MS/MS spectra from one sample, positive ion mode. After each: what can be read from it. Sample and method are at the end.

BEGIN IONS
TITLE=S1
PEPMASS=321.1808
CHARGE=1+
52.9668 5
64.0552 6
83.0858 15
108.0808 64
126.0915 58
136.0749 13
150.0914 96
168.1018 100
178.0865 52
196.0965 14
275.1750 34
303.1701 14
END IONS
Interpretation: Ion C17H25N2O4+, likely [M+H]+ of C17H24N2O4; structure open. Estimated probability 0.91. Retention 3.7 min.
Assigned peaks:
303.1701: C17H23N2O3+ loss of H2O
275.1750: C16H23N2O2+ loss of CH2O2
196.0965: C10H14NO3+
178.0865: C10H12NO2+
168.1018: C9H14NO2+
150.0914: C9H12NO+
136.0749: C8H10NO+
126.0915: C7H12NO+
108.0808: C7H10N+
83.0858: C6H11+

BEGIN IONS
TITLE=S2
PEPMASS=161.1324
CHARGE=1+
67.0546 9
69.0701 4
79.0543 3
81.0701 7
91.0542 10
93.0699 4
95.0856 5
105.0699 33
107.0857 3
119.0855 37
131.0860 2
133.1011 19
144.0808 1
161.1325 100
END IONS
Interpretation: The ion is C12H17+. Estimated probability 0.99. Retention 4.2 min.
Assigned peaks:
161.1325: C12H17+ (precursor)
133.1011: C10H13+ loss of C2H4
131.0860: C10H11+ loss of C2H6
119.0855: C9H11+ loss of C3H6
107.0857: C8H11+ loss of C4H6
105.0699: C8H9+ loss of C4H8
95.0856: C7H11+ loss of C5H6
93.0699: C7H9+ loss of C5H8
91.0542: C7H7+ loss of C5H10
81.0701: C6H9+ loss of C6H8
79.0543: C6H7+ loss of C6H10
69.0701: C5H9+ loss of C7H8
67.0546: C5H7+ loss of C7H10

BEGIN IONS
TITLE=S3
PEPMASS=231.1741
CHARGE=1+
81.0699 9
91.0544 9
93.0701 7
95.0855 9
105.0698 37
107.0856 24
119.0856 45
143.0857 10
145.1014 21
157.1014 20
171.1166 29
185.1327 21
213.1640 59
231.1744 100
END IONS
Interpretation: The ion is C16H23O+. Estimated probability 1.00. Retention 4.4 min.
Assigned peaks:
231.1744: C16H23O+ (precursor)
213.1640: C16H21+ loss of H2O
185.1327: C14H17+ loss of C2H6O
171.1166: C13H15+ loss of C3H8O
157.1014: C12H13+ loss of C4H10O
145.1014: C11H13+ loss of C5H10O
143.0857: C11H11+ loss of C5H12O
119.0856: C9H11+
107.0856: C8H11+
105.0698: C8H9+
95.0855: C7H11+
93.0701: C7H9+
91.0544: C7H7+
81.0699: C6H9+

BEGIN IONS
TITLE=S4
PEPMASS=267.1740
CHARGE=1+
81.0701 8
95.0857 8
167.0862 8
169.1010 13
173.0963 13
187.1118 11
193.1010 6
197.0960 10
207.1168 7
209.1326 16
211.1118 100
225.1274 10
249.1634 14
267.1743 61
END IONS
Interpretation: The ion is C19H23O+. Estimated probability 0.99. Retention 3.8 min.
Assigned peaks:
267.1743: C19H23O+ (precursor)
249.1634: C19H21+ loss of H2O
225.1274: C16H17O+ loss of C3H6
211.1118: C15H15O+ loss of C4H8
209.1326: C16H17+ loss of C3H6O
207.1168: C16H15+ loss of C3H8O
197.0960: C14H13O+ loss of C5H10
193.1010: C15H13+ loss of C4H10O
187.1118: C13H15O+ loss of C6H8
173.0963: C12H13O+ loss of C7H10
169.1010: C13H13+ loss of C6H10O
167.0862: C13H11+
95.0857: C7H11+
81.0701: C6H9+

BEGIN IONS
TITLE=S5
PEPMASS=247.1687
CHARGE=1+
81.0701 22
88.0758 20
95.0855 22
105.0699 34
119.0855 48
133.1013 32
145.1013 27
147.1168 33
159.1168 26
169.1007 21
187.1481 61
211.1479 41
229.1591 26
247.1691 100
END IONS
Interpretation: The ion is C16H23O2+. Estimated probability 1.00. Retention 4.3 min.
Assigned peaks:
247.1691: C16H23O2+ (precursor)
229.1591: C16H21O+ loss of H2O
211.1479: C16H19+ loss of 2 H2O
187.1481: C14H19+ loss of C2H4O2
169.1007: C13H13+ loss of C3H10O2
159.1168: C12H15+ loss of C4H8O2
147.1168: C11H15+
145.1013: C11H13+
133.1013: C10H13+
119.0855: C9H11+
105.0699: C8H9+
95.0855: C7H11+
81.0701: C6H9+

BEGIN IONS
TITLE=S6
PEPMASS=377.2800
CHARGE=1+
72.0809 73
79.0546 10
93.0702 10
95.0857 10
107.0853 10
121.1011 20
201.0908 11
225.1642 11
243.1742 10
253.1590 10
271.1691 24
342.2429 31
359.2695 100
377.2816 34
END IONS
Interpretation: Ion C22H37N2O3+, likely [M+H]+ of C22H36N2O3; structure open. Estimated probability 0.92. Retention 4.3 min.
Assigned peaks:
377.2816: C22H37N2O3+ (precursor)
359.2695: C22H35N2O2+ loss of H2O
342.2429: C22H32NO2+ loss of H2O + NH3
243.1742: C17H23O+
201.0908: C13H13O2+
121.1011: C9H13+
107.0853: C8H11+
95.0857: C7H11+
93.0702: C7H9+
79.0546: C6H7+
72.0809: C4H10N+

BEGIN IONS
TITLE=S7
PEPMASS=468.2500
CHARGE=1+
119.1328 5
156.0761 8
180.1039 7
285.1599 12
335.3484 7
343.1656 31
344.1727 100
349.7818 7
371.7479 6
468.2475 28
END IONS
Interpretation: Not annotated. Retention 3.8 min.

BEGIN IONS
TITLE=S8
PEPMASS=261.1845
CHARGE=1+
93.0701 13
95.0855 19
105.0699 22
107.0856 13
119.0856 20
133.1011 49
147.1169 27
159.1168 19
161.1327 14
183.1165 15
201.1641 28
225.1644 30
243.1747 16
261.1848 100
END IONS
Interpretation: The ion is C17H25O2+. Estimated probability 1.00. Retention 4.4 min.
Assigned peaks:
261.1848: C17H25O2+ (precursor)
243.1747: C17H23O+ loss of H2O
225.1644: C17H21+ loss of 2 H2O
201.1641: C15H21+ loss of C2H4O2
183.1165: C14H15+ loss of C3H10O2
161.1327: C12H17+
159.1168: C12H15+
147.1169: C11H15+
133.1011: C10H13+
119.0856: C9H11+
107.0856: C8H11+
105.0699: C8H9+
95.0855: C7H11+
93.0701: C7H9+

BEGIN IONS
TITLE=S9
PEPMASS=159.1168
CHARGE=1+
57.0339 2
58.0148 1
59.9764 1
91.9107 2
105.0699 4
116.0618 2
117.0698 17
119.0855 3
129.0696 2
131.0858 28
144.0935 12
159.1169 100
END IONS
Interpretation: The ion is C12H15+. Estimated probability 1.00. Retention 4.2 min.
Assigned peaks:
159.1169: C12H15+ (precursor)
144.0935: C11H12+•
131.0858: C10H11+ loss of C2H4
129.0696: C10H9+ loss of C2H6
119.0855: C9H11+ loss of C3H4
117.0698: C9H9+ loss of C3H6
105.0699: C8H9+ loss of C4H6

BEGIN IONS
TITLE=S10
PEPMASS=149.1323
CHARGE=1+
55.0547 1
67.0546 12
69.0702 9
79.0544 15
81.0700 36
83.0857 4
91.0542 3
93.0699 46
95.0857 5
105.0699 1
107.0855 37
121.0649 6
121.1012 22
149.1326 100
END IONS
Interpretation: The ion is C11H17+. Estimated probability 1.00. Retention 4.4 min.
Assigned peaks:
149.1326: C11H17+ (precursor)
121.1012: C9H13+ loss of C2H4
107.0855: C8H11+ loss of C3H6
95.0857: C7H11+ loss of C4H6
93.0699: C7H9+ loss of C4H8
91.0542: C7H7+ loss of C4H10
83.0857: C6H11+ loss of C5H6
81.0700: C6H9+ loss of C5H8
79.0544: C6H7+ loss of C5H10
69.0702: C5H9+ loss of C6H8
67.0546: C5H7+ loss of C6H10

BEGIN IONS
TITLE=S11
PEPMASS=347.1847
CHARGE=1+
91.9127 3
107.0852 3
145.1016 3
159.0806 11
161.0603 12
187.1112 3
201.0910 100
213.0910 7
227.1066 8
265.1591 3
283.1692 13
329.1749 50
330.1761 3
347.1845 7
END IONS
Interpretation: The ion is C20H27O5+. Likely class: Prenol lipids. Estimated probability 1.00. Retention 3.9 min.
Assigned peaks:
347.1845: C20H27O5+ (precursor)
329.1749: C20H25O4+ loss of H2O
283.1692: C19H23O2+ loss of CH2O2 + H2O
227.1066: C15H15O2+
213.0910: C14H13O2+
201.0910: C13H13O2+
161.0603: C10H9O2+
159.0806: C11H11O+

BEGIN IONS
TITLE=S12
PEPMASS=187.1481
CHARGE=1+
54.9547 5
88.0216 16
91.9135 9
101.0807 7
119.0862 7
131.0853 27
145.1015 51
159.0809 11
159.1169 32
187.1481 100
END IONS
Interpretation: The ion is C14H19+. Estimated probability 1.00. Retention 4.2 min.
Assigned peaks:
187.1481: C14H19+ (precursor)
159.1169: C12H15+ loss of C2H4
145.1015: C11H13+ loss of C3H6
131.0853: C10H11+ loss of C4H8
119.0862: C9H11+ loss of C5H8

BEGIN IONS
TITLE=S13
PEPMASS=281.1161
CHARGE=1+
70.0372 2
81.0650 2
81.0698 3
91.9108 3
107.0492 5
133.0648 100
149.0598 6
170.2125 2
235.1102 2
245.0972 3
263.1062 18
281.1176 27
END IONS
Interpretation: The ion is C18H17O3+. Likely class: Furanoid lignans. Estimated probability 0.98. Retention 4.3 min.
Structure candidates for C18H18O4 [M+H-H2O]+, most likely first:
Enterolactone, O=C1OCC(Cc2cccc(O)c2)C1Cc1cccc(O)c1 30%
none of these 70%
Assigned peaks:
281.1176: C18H17O3+ (precursor)
263.1062: C18H15O2+ loss of H2O
149.0598: C9H9O2+
133.0648: C9H9O+
107.0492: C7H7O+

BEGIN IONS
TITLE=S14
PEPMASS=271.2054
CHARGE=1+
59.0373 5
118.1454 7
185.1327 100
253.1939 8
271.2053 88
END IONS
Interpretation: The ion is C19H27O+. Estimated probability 0.98. Retention 4.4 min.
Structure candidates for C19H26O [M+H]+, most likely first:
C=CC(C)(O)CCc1ccc2c(c1C)CC=CC2(C)C (in silico) 6%
C#CC12CCCC=C1C1(C)CCC(=O)C(C)(C)C1CC2 5%
none of these 89%
Assigned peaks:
271.2053: C19H27O+ (precursor)
185.1327: C14H17+ loss of C5H10O

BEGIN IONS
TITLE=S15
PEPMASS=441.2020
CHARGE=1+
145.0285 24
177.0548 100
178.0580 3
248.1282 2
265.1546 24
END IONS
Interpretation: Tentative: Diferuloyl putrescine (C24H28N2O6, [M+H]+), COc1cc(C=CC(=O)NCCCCNC(=O)C=Cc2ccc(O)c(OC)c2)ccc1O, or a close isomer. Retention 3.8 min.
Assigned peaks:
265.1546: C14H21N2O3+
248.1282: C14H18NO3+
177.0548: C10H9O3+
145.0285: C9H5O2+

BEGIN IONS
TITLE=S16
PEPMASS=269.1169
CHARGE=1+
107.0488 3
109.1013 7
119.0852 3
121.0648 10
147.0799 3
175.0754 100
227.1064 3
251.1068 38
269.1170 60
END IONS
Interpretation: The ion is C17H17O3+. Estimated probability 1.00. Retention 4.1 min.
Assigned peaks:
269.1170: C17H17O3+ (precursor)
251.1068: C17H15O2+ loss of H2O
175.0754: C11H11O2+ loss of C6H6O
121.0648: C8H9O+

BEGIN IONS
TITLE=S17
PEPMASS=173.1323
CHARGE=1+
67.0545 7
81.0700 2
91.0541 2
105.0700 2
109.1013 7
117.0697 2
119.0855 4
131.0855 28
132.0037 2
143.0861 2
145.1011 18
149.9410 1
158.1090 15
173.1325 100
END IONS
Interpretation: The ion is C13H17+. Estimated probability 1.00. Retention 4.2 min.
Assigned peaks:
173.1325: C13H17+ (precursor)
158.1090: C12H14+•
145.1011: C11H13+ loss of C2H4
143.0861: C11H11+ loss of C2H6
131.0855: C10H11+ loss of C3H6
119.0855: C9H11+ loss of C4H6
117.0697: C9H9+ loss of C4H8
109.1013: C8H13+ loss of C5H4
105.0700: C8H9+ loss of C5H8
91.0541: C7H7+ loss of C6H10
81.0700: C6H9+ loss of C7H8
67.0545: C5H7+

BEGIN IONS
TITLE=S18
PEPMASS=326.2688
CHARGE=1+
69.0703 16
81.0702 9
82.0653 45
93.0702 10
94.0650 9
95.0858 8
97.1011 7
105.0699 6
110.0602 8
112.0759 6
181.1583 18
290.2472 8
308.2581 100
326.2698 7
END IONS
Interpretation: The ion is C19H36NO3+. Estimated probability 0.99. Retention 3.9 min.
Assigned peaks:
326.2698: C19H36NO3+ (precursor)
308.2581: C19H34NO2+ loss of H2O
290.2472: C19H32NO+ loss of 2 H2O
181.1583: C12H21O+
112.0759: C6H10NO+
110.0602: C6H8NO+
105.0699: C8H9+
97.1011: C7H13+
95.0858: C7H11+
94.0650: C6H8N+
93.0702: C7H9+
82.0653: C5H8N+
81.0702: C6H9+
69.0703: C5H9+

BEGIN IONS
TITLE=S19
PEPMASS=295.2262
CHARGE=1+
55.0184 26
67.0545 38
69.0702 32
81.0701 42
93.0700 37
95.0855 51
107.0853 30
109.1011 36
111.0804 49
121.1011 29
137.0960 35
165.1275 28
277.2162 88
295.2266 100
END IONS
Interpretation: The ion is C18H31O3+. Estimated probability 1.00. Retention 4.4 min.
Assigned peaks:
295.2266: C18H31O3+ (precursor)
277.2162: C18H29O2+ loss of H2O
165.1275: C11H17O+
137.0960: C9H13O+
121.1011: C9H13+
111.0804: C7H11O+
109.1011: C8H13+
107.0853: C8H11+
95.0855: C7H11+
93.0700: C7H9+
81.0701: C6H9+
69.0702: C5H9+
67.0545: C5H7+
55.0184: C3H3O+

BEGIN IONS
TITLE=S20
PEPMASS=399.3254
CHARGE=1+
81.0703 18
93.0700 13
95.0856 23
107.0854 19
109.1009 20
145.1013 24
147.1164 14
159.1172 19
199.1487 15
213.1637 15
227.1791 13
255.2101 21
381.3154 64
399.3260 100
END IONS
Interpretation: The ion is C27H43O2+. Likely class: Steroids and steroid derivatives. Estimated probability 1.00. Retention 4.4 min.
Assigned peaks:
399.3260: C27H43O2+ (precursor)
381.3154: C27H41O+ loss of H2O
255.2101: C19H27+
227.1791: C17H23+
213.1637: C16H21+
199.1487: C15H19+
159.1172: C12H15+
147.1164: C11H15+
145.1013: C11H13+
109.1009: C8H13+
107.0854: C8H11+
95.0856: C7H11+
93.0700: C7H9+
81.0703: C6H9+

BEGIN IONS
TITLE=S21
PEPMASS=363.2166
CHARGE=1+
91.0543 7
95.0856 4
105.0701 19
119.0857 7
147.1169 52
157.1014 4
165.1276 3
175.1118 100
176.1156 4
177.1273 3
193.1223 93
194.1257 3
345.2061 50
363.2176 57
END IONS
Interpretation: The ion is C21H31O5+. Estimated probability 1.00. Retention 3.6 min.
Assigned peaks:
363.2176: C21H31O5+ (precursor)
345.2061: C21H29O4+ loss of H2O
193.1223: C12H17O2+
175.1118: C12H15O+
157.1014: C12H13+
147.1169: C11H15+
119.0857: C9H11+
105.0701: C8H9+
95.0856: C7H11+
91.0543: C7H7+

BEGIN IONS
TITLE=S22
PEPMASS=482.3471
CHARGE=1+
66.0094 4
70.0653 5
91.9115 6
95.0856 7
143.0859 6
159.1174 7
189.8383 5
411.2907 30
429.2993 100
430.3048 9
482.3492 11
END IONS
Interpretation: Ion C27H48NO6+, likely [M+NH4]+ of C27H44O6; structure open. Estimated probability 0.95. Retention 4.3 min.
Structure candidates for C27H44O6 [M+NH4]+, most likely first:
Ecdysone, CC(C(O)CCC(C)(C)O)C1CCC2(O)C3=CC(=O)C4CC(O)C(O)CC4(C)C3CCC12C 13%
CC(=CCCC(C)C1CCC2C3C(O)C(O)C4CC(O)CCC4(C)C3CC(O)C12C)C(=O)O 4%
CC(CCCC(C)C1CCC2C3C(CCC12C)C1(C)CCC(O)(O)CC1=CC3(O)O)C(=O)O 3%
none of these 80%
Assigned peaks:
482.3492: C27H48NO6+ (precursor)
429.2993: C27H41O4+ loss of 2 H2O + NH3
411.2907: C27H39O3+ loss of H9NO3
159.1174: C12H15+
143.0859: C11H11+
95.0856: C7H11+

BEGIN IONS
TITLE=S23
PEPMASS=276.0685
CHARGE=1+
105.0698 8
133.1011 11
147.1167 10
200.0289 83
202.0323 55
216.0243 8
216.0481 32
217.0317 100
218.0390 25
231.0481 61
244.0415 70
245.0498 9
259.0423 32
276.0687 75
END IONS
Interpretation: The ion is C14H14NO3S+. Estimated probability 0.90. Retention 4.2 min.
Assigned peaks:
276.0687: C14H14NO3S+ (precursor)
259.0423: C14H11O3S+ loss of NH3
231.0481: C13H11O2S+ loss of CH3NO
218.0390: C12H10O2S+•
217.0317: C12H9O2S+ loss of C2H5NO
216.0481: C12H10NOS+ loss of C2H4O2
202.0323: C11H8NOS+ loss of C3H6O2
200.0289: C12H8OS+•
105.0698: C8H9+

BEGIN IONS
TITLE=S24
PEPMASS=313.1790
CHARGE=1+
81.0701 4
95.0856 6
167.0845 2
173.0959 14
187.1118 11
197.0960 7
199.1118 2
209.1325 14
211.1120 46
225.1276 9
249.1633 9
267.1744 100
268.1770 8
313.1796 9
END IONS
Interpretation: The ion is C20H25O3+. Estimated probability 1.00. Retention 3.8 min.
Assigned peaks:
313.1796: C20H25O3+ (precursor)
267.1744: C19H23O+ loss of CH2O2
249.1633: C19H21+ loss of CH2O2 + H2O
225.1276: C16H17O+ loss of C4H8O2
211.1120: C15H15O+
209.1325: C16H17+
197.0960: C14H13O+
187.1118: C13H15O+
173.0959: C12H13O+
95.0856: C7H11+
81.0701: C6H9+

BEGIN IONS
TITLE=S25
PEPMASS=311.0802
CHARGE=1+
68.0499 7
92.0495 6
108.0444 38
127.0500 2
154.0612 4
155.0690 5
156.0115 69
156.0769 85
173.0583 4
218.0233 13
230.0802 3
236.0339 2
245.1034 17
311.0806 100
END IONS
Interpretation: Sulfadimethoxine, C12H14N4O4S, [M+H]+, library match (level 2). SMILES COc1cc(NS(=O)(=O)c2ccc(N)cc2)nc(OC)n1. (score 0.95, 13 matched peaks). Retention 3.6 min.
Assigned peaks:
311.0806: C12H15N4O4S+ (precursor)
245.1034: C12H13N4O2+ loss of H2O2S
218.0233: C6H8N3O4S+ (*S(=O)(=O)Nc1cc(OC)nc(OC)n1)
156.0769: C6H10N3O2+ (*Nc1cc(OC)nc(OC)n1)
156.0115: C6H6NO2S+ (*S(=O)(=O)c1ccc(N)cc1)
154.0612: C6H8N3O2+ (*Nc1cc(OC)nc(OC)n1)
127.0500: C5H7N2O2+
108.0444: C6H6NO+
92.0495: C6H6N+ (*c1ccc(N)cc1)

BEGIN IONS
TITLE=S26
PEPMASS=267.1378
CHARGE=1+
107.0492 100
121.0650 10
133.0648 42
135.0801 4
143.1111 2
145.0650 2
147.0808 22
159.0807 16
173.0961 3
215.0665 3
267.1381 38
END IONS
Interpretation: The ion is C18H19O2+. Estimated probability 1.00. Retention 3.7 min.
Assigned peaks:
267.1381: C18H19O2+ (precursor)
159.0807: C11H11O+
147.0808: C10H11O+
133.0648: C9H9O+
121.0650: C8H9O+
107.0492: C7H7O+

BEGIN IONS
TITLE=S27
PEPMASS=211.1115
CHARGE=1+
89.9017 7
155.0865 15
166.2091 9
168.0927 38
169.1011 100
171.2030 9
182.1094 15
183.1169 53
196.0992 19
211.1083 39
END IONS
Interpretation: The ion is C15H15O+. Estimated probability 1.00. Retention 3.8 min.
Assigned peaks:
183.1169: C14H15+ loss of CO
182.1094: C14H14+•
169.1011: C13H13+ loss of C2H2O
168.0927: C13H12+•
155.0865: C12H11+ loss of C3H4O

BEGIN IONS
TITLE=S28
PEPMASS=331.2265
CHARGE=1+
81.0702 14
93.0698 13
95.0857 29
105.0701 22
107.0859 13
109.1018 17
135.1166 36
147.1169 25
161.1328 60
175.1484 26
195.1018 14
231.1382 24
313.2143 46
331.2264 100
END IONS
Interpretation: The ion is C21H31O3+. Likely class: Steroids and steroid derivatives. Estimated probability 0.99. Retention 4.1 min.
Assigned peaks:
331.2264: C21H31O3+ (precursor)
231.1382: C15H19O2+
195.1018: C11H15O3+
175.1484: C13H19+
161.1328: C12H17+
147.1169: C11H15+
135.1166: C10H15+
109.1018: C8H13+
107.0859: C8H11+
105.0701: C8H9+
95.0857: C7H11+
93.0698: C7H9+
81.0702: C6H9+

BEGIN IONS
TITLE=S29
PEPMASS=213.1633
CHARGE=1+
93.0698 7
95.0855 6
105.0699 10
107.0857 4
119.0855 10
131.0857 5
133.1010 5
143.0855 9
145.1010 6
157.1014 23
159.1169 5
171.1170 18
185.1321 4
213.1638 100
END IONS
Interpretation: The ion is C16H21+. Estimated probability 1.00. Retention 4.3 min.
Assigned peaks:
213.1638: C16H21+ (precursor)
185.1321: C14H17+ loss of C2H4
171.1170: C13H15+ loss of C3H6
159.1169: C12H15+ loss of C4H6
157.1014: C12H13+ loss of C4H8
145.1010: C11H13+ loss of C5H8
143.0855: C11H11+ loss of C5H10
133.1010: C10H13+ loss of C6H8
131.0857: C10H11+ loss of C6H10
119.0855: C9H11+ loss of C7H10
107.0857: C8H11+
105.0699: C8H9+
95.0855: C7H11+
93.0698: C7H9+

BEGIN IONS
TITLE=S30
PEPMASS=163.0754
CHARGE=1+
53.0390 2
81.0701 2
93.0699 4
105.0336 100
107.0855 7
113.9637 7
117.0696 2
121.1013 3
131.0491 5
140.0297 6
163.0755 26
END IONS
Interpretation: The ion is C10H11O2+. Estimated probability 1.00. Retention 4.2 min.
Structure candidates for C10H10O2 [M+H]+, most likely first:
Allyl benzoate, C=CCOC(=O)c1ccccc1 38%
Benzoylacetone, CC(=O)CC(=O)c1ccccc1 10%
cyclopropyl benzoate, O=C(OC1CC1)c1ccccc1 6%
none of these 46%
Assigned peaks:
163.0755: C10H11O2+ (precursor)
131.0491: C9H7O+ loss of CH4O
107.0855: C8H11+ loss of C2O2
105.0336: C7H5O+ loss of C3H6O
93.0699: C7H9+ loss of C3H2O2

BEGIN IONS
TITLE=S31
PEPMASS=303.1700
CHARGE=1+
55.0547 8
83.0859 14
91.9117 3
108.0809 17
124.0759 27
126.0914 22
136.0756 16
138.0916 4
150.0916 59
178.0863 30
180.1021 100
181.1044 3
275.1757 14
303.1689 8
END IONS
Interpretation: The ion is C17H23N2O3+. Estimated probability 0.98. Retention 3.7 min.
Assigned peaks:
303.1689: C17H23N2O3+ (precursor)
275.1757: C16H23N2O2+ loss of CO
180.1021: C10H14NO2+
178.0863: C10H12NO2+
150.0916: C9H12NO+
136.0756: C8H10NO+
126.0914: C7H12NO+
124.0759: C7H10NO+
108.0809: C7H10N+
83.0859: C6H11+
55.0547: C4H7+

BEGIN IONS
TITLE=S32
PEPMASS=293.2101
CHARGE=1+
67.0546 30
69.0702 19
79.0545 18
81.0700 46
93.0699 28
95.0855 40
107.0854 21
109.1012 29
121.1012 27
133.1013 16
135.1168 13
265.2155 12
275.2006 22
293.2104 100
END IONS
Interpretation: The ion is C18H29O3+. Estimated probability 1.00. Retention 4.3 min.
Assigned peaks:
293.2104: C18H29O3+ (precursor)
275.2006: C18H27O2+ loss of H2O
265.2155: C17H29O2+ loss of CO
135.1168: C10H15+
133.1013: C10H13+
121.1012: C9H13+
109.1012: C8H13+
107.0854: C8H11+
95.0855: C7H11+
93.0699: C7H9+
81.0700: C6H9+
79.0545: C6H7+
69.0702: C5H9+
67.0546: C5H7+

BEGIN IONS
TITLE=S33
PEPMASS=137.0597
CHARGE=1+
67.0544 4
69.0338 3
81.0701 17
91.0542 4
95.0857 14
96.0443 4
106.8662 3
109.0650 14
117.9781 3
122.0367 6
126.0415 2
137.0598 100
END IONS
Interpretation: The ion is C8H9O2+. Estimated probability 1.00. Retention 3.9 min.
Structure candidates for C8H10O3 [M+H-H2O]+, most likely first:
Hydroxytyrosol, OCCc1ccc(O)c(O)c1 6%
Syringol, COc1cccc(OC)c1O 4%
none of these 90%
Assigned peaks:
137.0598: C8H9O2+ (precursor)
122.0367: C7H6O2+•
109.0650: C7H9O+ loss of CO
91.0542: C7H7+ loss of CH2O2
81.0701: C6H9+ loss of C2O2
69.0338: C4H5O+ loss of C4H4O
67.0544: C5H7+ loss of C3H2O2

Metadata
Sample origin: Mus musculus
Instrument: Q Exactive
Study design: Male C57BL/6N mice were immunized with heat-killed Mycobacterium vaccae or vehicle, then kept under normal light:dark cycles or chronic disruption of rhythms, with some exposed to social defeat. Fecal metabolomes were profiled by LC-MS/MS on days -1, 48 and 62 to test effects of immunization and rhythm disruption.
Material: feces
Social defeat: SHC
Setting: chronic disruption of rhythms
Method: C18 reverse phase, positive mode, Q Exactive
Treatment: vehicle (borate-buffered saline)
Strain: C57BL/6N
Time: day -1
Latitude and longitude as deposited: 40.10 N, 107.25 W
Title: ONR Primary - Stool
Tags: GNPS, stool, sleep, metabolomics
